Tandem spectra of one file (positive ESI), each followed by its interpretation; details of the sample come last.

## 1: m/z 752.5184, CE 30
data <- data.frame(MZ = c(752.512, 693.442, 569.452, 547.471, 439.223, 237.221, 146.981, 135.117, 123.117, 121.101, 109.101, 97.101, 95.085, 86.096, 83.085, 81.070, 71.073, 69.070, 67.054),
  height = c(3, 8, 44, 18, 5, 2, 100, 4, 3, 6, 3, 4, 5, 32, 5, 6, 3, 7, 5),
  label = c("precursor", "C37H67NaO8P+ (C3H9N lost)", NA, "C35H63O4+", NA, NA, "C2H5NaO4P+", "C10H15+", NA, "C9H13+", NA, NA, "C7H11+", "C5H12N+", "C6H11+", "C6H9+", NA, "C5H9+", "C5H7+"))
Ion formula C40H76NNaO8P+; adduct and structure open. Class: Glycerophospholipids. Estimated probability 0.93. Elutes at 18.3 min.

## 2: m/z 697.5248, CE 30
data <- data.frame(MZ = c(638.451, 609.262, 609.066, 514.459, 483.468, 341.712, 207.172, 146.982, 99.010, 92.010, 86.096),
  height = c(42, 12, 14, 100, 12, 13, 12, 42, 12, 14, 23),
  label = c("C34H66NNaO6P+ (C3H9N lost)", NA, NA, NA, NA, NA, "C12H24NaO+", "C2H5NaO4P+", NA, "C3H3NNaO+", "C5H12N+"))
Lipid SM 32:1;O2 (C37H75N2O6P, [M+Na]+); chains and positions are not fixed. Estimated probability 0.97. Elutes at 18.1 min.

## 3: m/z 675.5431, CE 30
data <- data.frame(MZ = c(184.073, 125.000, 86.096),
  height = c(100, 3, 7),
  label = c("C5H15NO4P+", NA, "C5H12N+"))
Ion formula C37H76N2O6P+; adduct and structure open. Estimated probability 1.00. Elutes at 18.1 min.

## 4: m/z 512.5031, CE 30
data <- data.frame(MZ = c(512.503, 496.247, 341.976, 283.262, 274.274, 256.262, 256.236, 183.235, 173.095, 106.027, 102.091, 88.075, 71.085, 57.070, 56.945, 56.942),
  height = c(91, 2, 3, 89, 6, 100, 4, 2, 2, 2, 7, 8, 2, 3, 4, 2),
  label = c("precursor", NA, NA, "C18H35O2+", "C16H36NO2+", "C16H34NO+", NA, NA, NA, NA, "C5H12NO+", "C4H10NO+", NA, NA, NA, NA))
Ion formula C32H66NO3+; adduct and structure open. Estimated probability 0.99. Elutes at 18.1 min.

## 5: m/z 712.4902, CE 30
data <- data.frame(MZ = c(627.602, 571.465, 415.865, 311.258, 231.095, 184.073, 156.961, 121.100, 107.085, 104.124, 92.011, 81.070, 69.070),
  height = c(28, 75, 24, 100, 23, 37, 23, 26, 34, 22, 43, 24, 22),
  label = c(NA, NA, NA, "C19H35O3+", NA, "C5H15NO4P+", NA, "C9H13+", "C8H11+", NA, NA, "C6H9+", "C5H9+"))
Ion formula C39H71NO8P+; adduct and structure open. Class: Glycerophospholipids. Estimated probability 1.00. Elutes at 18.3 min.

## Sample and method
Sample origin: Mus musculus
Instrument: Thermo Q Exactive Orbitrap
Run details: time: 96 h; cobalamin: 500 nM; treatment: iso-FA 16:0[D7] tracer; strain: 3T3-L1; genotype: Bckdha knockout; material: differentiated adipocytes (cultured cells); dose: 100 uM
Study: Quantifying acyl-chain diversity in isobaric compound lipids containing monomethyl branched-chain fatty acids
